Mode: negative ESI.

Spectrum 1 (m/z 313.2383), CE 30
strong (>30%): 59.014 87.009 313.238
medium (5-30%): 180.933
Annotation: Ion formula C18H33O4-; adduct and structure open. Elutes at 7.8 min.

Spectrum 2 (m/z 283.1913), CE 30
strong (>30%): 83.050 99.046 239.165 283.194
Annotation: Ion formula C16H27O4-; adduct and structure open. Elutes at 7.8 min.

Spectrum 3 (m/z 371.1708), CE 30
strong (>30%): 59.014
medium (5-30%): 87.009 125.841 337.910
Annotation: Ion formula C18H27O8-; adduct and structure open. Elutes at 7.8 min.

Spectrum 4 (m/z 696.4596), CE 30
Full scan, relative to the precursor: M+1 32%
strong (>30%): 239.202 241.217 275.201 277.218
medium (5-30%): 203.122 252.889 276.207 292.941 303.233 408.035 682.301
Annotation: Best ion formula, uncertain: C38H67NO8P-. Elutes at 7.8 min.

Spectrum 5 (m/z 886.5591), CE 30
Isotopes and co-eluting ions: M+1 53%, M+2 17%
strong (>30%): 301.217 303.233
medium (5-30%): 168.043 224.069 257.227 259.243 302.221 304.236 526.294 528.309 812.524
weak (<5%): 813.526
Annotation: PC 20:4_20:5, C48H78NO8P, [M+CH3COO]-; phosphatidylcholine by its class-specific fragments. Elutes at 7.8 min.

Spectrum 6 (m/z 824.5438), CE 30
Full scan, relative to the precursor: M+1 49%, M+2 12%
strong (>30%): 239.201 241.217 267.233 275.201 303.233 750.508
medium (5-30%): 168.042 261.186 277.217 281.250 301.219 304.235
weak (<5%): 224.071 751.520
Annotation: [M+CH3COO]- of PC 35:5, C43H76NO8P (rule-based lipid annotation). Elutes at 7.8 min.

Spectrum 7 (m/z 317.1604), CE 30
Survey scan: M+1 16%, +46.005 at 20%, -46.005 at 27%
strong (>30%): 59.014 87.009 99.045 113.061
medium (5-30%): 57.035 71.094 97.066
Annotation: Ion formula C15H25O7-; adduct and structure open. Elutes at 7.8 min.

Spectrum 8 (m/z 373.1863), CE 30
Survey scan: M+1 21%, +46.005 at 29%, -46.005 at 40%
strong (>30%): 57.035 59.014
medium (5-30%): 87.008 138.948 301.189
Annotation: Ion formula C18H29O8-; adduct and structure open. Elutes at 7.8 min.

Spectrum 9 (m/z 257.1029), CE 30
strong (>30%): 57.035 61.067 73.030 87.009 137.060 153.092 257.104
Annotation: Ion formula C12H17O6-; adduct and structure open. Elutes at 7.8 min.

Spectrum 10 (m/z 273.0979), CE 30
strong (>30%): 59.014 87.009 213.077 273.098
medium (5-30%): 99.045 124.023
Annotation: Ion formula C12H17O7-; adduct and structure open. Elutes at 7.8 min.

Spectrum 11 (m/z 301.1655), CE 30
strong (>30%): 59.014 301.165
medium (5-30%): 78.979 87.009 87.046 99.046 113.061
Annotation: Ion formula C15H25O6-; adduct and structure open. Elutes at 7.8 min.

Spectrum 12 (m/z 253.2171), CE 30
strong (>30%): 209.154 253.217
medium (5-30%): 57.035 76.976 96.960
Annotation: Ion formula C16H29O2-; adduct and structure open. Possibly formed in the source. Elutes at 7.8 min.

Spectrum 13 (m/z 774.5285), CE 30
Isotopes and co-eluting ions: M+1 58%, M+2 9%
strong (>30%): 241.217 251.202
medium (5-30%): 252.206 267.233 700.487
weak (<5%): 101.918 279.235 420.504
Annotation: Best ion formula, uncertain: C41H77NO10P-. Elutes at 7.8 min.

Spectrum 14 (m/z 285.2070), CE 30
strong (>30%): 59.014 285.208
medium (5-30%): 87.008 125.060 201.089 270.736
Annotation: Ion formula C16H29O4-; adduct and structure open. Elutes at 7.8 min.

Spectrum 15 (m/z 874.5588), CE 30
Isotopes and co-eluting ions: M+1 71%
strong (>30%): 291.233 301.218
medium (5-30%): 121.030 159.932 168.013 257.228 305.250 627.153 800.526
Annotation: Lipid: PC 19:3_20:5 (C47H78NO8P, [M+CH3COO]-). Elutes at 7.8 min.

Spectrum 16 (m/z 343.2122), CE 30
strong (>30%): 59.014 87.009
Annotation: Ion formula C18H31O6-; adduct and structure open. Elutes at 7.8 min.

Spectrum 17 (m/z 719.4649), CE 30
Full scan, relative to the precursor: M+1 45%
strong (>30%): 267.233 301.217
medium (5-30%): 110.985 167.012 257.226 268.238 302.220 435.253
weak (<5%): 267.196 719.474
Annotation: Ion C41H68O8P-, likely [M-H]- of C41H69O8P; structure open. Elutes at 7.8 min.
Chance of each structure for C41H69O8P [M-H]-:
CCC=CCC=CCC=CCC=CCC=CCCCC(=O)OC(COC(=O)CCCCCCCC=CCCCCCCC)COP(=O)(O)OC (0.49)
CCC=CCC=CCC=CCC=CCCCCC(=O)OC(COC(=O)CCCCCCCC=CCC=CCCCCCC)COP(=O)(O)OC (0.03)
CCC=CCC=CCC=CCC=CCC=CCCCC(=O)OCC(COP(=O)(O)OC)OC(=O)CCCCCCCC=CCCCCCCC (in silico) (0.03)
something else (0.45)

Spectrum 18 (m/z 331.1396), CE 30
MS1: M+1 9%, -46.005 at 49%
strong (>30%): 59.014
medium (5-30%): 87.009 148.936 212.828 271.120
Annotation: Ion formula C15H23O8-; adduct and structure open. Elutes at 7.8 min.

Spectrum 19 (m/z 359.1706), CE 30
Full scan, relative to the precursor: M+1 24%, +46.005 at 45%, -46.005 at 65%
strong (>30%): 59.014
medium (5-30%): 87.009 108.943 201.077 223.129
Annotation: Ion formula C17H27O8-; adduct and structure open. Elutes at 7.8 min.

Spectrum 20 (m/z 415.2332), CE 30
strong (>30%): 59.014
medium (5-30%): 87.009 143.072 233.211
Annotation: Ion formula C21H35O8-; adduct and structure open. Elutes at 7.8 min.

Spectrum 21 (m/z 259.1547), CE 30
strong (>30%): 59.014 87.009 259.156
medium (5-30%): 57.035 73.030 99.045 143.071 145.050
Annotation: Ion formula C13H23O5-; adduct and structure open. Elutes at 7.9 min.

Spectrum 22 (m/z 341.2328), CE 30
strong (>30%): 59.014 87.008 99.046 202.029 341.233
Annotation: Ion formula C19H33O5-; adduct and structure open. Elutes at 7.9 min.

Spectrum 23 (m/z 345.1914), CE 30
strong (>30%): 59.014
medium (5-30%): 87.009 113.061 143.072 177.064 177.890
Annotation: Ion formula C17H29O7-; adduct and structure open. Elutes at 7.9 min.

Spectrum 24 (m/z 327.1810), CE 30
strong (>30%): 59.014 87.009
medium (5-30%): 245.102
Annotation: Ion formula C17H27O6-; adduct and structure open. Elutes at 7.9 min.

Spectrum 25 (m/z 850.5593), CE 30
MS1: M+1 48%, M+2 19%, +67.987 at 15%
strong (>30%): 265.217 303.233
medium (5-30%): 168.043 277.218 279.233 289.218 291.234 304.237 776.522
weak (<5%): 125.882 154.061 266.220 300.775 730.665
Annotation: [M+CH3COO]- of PC 17:2_20:4, C45H78NO8P (rule-based lipid annotation). Elutes at 7.9 min.

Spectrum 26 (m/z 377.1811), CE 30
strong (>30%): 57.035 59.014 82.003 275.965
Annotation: Ion formula C17H29O9-; adduct and structure open. Elutes at 7.9 min.

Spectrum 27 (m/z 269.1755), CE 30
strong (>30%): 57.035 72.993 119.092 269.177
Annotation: Ion formula C15H25O4-; adduct and structure open. Elutes at 7.9 min.

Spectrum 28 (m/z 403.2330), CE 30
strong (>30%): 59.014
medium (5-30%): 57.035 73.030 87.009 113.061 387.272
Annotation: Ion formula C20H35O8-; adduct and structure open. Elutes at 7.9 min.

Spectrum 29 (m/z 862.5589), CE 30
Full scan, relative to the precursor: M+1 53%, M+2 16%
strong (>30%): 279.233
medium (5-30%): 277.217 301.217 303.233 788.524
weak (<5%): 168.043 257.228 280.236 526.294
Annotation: Head-group and chain ions give phosphatidylcholine: PC 18:2_20:5, C46H78NO8P, [M+CH3COO]-. Chain lengths come from the fragments; sn-positions and double-bond positions are open. Elutes at 7.9 min.

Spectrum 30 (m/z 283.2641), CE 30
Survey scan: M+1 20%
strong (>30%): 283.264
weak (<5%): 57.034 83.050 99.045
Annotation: Ion formula C18H35O2-; adduct and structure open. Possibly formed in the source. Elutes at 7.9 min.

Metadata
Source: Caenorhabditis elegans
MS platform: Thermo Orbitrap ID-X Tribrid
Preparation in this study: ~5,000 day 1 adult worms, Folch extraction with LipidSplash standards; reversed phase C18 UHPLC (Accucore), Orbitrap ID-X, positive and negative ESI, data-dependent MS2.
Run details: medium: NGM plates with OP50, 51 mM NaCl; time: day 1 adult; genotype: wild type; material: whole worms (day 1 adults); method: negative mode lipidomics, C18
Project: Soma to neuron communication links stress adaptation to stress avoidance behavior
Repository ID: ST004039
